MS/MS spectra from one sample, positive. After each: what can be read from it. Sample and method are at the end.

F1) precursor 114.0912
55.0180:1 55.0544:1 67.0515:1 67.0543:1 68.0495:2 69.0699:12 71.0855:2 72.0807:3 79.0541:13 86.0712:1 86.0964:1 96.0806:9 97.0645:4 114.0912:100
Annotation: The ion is C6H12NO+. Eluted at 16.7 min.
Peak assignments: 55.0180: C3H3O+; 55.0544: C4H7+; 67.0543: C5H7+; 68.0495: C4H6N+; 69.0699: C5H9+; 71.0855: C5H11+; 72.0807: C4H10N+; 79.0541: C6H7+; 86.0964: C5H12N+; 96.0806: C6H10N+; 97.0645: C6H9O+; 114.0912: C6H12NO+ (precursor)

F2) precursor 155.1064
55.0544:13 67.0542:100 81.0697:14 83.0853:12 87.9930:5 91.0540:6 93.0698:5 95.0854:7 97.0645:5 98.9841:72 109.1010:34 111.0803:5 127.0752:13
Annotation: Likely formula C9H14O2 ([M+H]+, ion C9H15O2+). Eluted at 16.7 min.
Peak assignments: 55.0544: C4H7+; 67.0542: C5H7+; 81.0697: C6H9+; 83.0853: C6H11+; 91.0540: C7H7+; 93.0698: C7H9+; 95.0854: C7H11+; 97.0645: C6H9O+; 109.1010: C8H13+; 111.0803: C7H11O+; 127.0752: C7H11O2+

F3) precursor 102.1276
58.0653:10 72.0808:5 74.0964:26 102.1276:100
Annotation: Likely formula C6H15N ([M+H]+, ion C6H16N+). Class: Organonitrogen compounds. Eluted at 16.7 min.
Structure candidates for C6H15N [M+H]+, most likely first: Triethylamine, CCN(CC)CC, p=45%; something else, p=55%
Peak assignments: 58.0653: C3H8N+; 72.0808: C4H10N+; 74.0964: C4H12N+; 102.1276: C6H16N+ (precursor)

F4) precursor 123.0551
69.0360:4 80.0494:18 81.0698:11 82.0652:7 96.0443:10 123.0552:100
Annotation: Likely formula C6H6N2O ([M+H]+, ion C6H7N2O+). Class: Pyridines and derivatives. Eluted at 16.7 min.
Structure candidates for C6H6N2O [M+H]+, most likely first: Nicotinamide, NC(=O)c1cccnc1, p=30%; Isonicotinamide, NC(=O)c1ccncc1, p=30%; something else, p=40%
Peak assignments: 80.0494: C5H6N+; 96.0443: C5H6NO+; 123.0552: C6H7N2O+ (precursor)

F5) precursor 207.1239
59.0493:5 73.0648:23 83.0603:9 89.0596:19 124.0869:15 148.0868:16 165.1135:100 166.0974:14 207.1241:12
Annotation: The ion is C10H15N4O+. Eluted at 16.8 min.
Peak assignments: 59.0493: C3H7O+; 73.0648: C4H9O+; 83.0603: C4H7N2+; 124.0869: C6H10N3+; 148.0868: C8H10N3+; 165.1135: C8H13N4+; 166.0974: C8H12N3O+; 207.1241: C10H15N4O+ (precursor)

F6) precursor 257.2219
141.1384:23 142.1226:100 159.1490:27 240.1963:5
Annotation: Likely formula C14H28N2O2 ([M+H]+, ion C14H29N2O2+). Eluted at 16.8 min.
Structure candidates for C14H28N2O2 [M+H]+, most likely first: N-[2-(hexanoylamino)ethyl]hexanamide, CCCCCC(=O)NCCNC(=O)CCCCC, p=25%; 2-ethyl-N-[2-(2-ethylbutanoylamino)ethyl]butanamide, CCC(CC)C(=O)NCCNC(=O)C(CC)CC, p=6%; something else, p=69%
Peak assignments: 141.1384: C8H17N2+; 142.1226: C8H16NO+; 159.1490: C8H19N2O+; 240.1963: C14H26NO2+

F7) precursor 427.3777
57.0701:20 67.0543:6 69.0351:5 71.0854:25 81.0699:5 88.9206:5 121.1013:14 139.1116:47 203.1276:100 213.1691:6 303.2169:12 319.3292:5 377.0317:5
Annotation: Likely formula C26H50O4 ([M+H]+, ion C26H51O4+). Eluted at 16.8 min.
Structure candidates for C26H50O4 [M+H]+, most likely first: bis (2ethylhexyl) sebacate, CCCCC(CC)COC(=O)CCCCCCCCC(=O)OCC(CC)CCCC, p=30%; Dioctyl sebacate, CCCCCCCCOC(=O)CCCCCCCCC(=O)OCCCCCCCC, p=15%; bis(6-methylheptyl) decanedioate, CC(C)CCCCCOC(=O)CCCCCCCCC(=O)OCCCCCC(C)C, p=5%; bis(2,2,4-trimethylpentyl) decanedioate, CC(C)CC(C)(C)COC(=O)CCCCCCCCC(=O)OCC(C)(C)CC(C)C, p=3%; something else, p=47%
Peak assignments: 57.0701: C4H9+; 67.0543: C5H7+; 71.0854: C5H11+; 81.0699: C6H9+; 121.1013: C9H13+; 139.1116: C9H15O+; 203.1276: C10H19O4+

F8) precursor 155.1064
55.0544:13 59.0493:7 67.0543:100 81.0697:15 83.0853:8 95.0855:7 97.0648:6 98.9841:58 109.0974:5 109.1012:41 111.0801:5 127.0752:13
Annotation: Likely formula C9H14O2 ([M+H]+, ion C9H15O2+). Eluted at 16.9 min.
Peak assignments: 55.0544: C4H7+; 59.0493: C3H7O+; 67.0543: C5H7+; 81.0697: C6H9+; 83.0853: C6H11+; 95.0855: C7H11+; 97.0648: C6H9O+; 109.1012: C8H13+; 111.0801: C7H11O+; 127.0752: C7H11O2+

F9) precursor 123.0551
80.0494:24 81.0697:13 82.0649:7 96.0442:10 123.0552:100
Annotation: Likely formula C6H6N2O ([M+H]+, ion C6H7N2O+). Eluted at 16.9 min.
Structure candidates for C6H6N2O [M+H]+, most likely first: Nicotinamide, NC(=O)c1cccnc1, p=30%; Isonicotinamide, NC(=O)c1ccncc1, p=30%; something else, p=40%
Peak assignments: 80.0494: C5H6N+; 96.0442: C5H6NO+; 123.0552: C6H7N2O+ (precursor)

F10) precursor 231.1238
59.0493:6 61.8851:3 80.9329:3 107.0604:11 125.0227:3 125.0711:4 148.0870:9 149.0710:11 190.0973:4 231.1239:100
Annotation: The ion is C12H15N4O+. Eluted at 16.9 min.
Peak assignments: 59.0493: C3H7O+; 107.0604: C6H7N2+; 125.0711: C6H9N2O+; 148.0870: C8H10N3+; 149.0710: C8H9N2O+; 190.0973: C10H12N3O+; 231.1239: C12H15N4O+ (precursor)

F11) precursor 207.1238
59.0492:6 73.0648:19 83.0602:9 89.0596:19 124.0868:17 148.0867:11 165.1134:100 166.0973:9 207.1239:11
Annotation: The ion is C10H15N4O+. Eluted at 17.0 min.
Peak assignments: 59.0492: C3H7O+; 73.0648: C4H9O+; 83.0602: C4H7N2+; 124.0868: C6H10N3+; 148.0867: C8H10N3+; 165.1134: C8H13N4+; 166.0973: C8H12N3O+; 207.1239: C10H15N4O+ (precursor)

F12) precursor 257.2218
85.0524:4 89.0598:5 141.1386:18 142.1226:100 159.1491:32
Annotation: Likely formula C14H28N2O2 ([M+H]+, ion C14H29N2O2+). Eluted at 17.0 min.
Structure candidates for C14H28N2O2 [M+H]+, most likely first: N-[2-(hexanoylamino)ethyl]hexanamide, CCCCCC(=O)NCCNC(=O)CCCCC, p=25%; 2-ethyl-N-[2-(2-ethylbutanoylamino)ethyl]butanamide, CCC(CC)C(=O)NCCNC(=O)C(CC)CC, p=6%; something else, p=69%
Peak assignments: 141.1386: C8H17N2+; 142.1226: C8H16NO+; 159.1491: C8H19N2O+

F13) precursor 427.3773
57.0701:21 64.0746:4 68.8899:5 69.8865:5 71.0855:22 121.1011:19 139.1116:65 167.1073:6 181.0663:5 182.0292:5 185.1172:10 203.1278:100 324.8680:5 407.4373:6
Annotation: Likely formula C26H50O4 ([M+H]+, ion C26H51O4+). Eluted at 17.0 min.
Structure candidates for C26H50O4 [M+H]+, most likely first: bis (2ethylhexyl) sebacate, CCCCC(CC)COC(=O)CCCCCCCCC(=O)OCC(CC)CCCC, p=30%; Dioctyl sebacate, CCCCCCCCOC(=O)CCCCCCCCC(=O)OCCCCCCCC, p=15%; bis(6-methylheptyl) decanedioate, CC(C)CCCCCOC(=O)CCCCCCCCC(=O)OCCCCCC(C)C, p=5%; bis(2,2,4-trimethylpentyl) decanedioate, CC(C)CC(C)(C)COC(=O)CCCCCCCCC(=O)OCC(C)(C)CC(C)C, p=3%; something else, p=47%
Peak assignments: 57.0701: C4H9+; 71.0855: C5H11+; 121.1011: C9H13+; 139.1116: C9H15O+; 167.1073: C10H15O2+; 185.1172: C10H17O3+; 203.1278: C10H19O4+

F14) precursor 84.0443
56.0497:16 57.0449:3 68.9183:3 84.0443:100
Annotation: Likely formula C4H5NO ([M+H]+, ion C4H6NO+). Eluted at 17.0 min.
Structure candidates for C4H5NO [M+H]+, most likely first: 3-methylideneazetidin-2-one, C=C1CNC1=O, p=6%; allyl isocyanate, C=CCN=C=O, p=4%; something else, p=90%
Peak assignments: 56.0497: C3H6N+; 84.0443: C4H6NO+ (precursor)

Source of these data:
Species: Komagataella phaffii
Acquired on: Q Exactive HF
Study design: Untargeted HILIC LC-MS/MS metabolomics of the yeast Komagataella phaffii, acquired in positive ion mode on a Q Exactive HF. The dataset holds a single run and supports no comparison between groups.
Sample: method: HILIC BEH Amide, positive mode, Q Exactive HF, ddMS2
Dataset: Komagataella phaffii metabolites BEH Amide 10mM HCOONH4 17min
Repository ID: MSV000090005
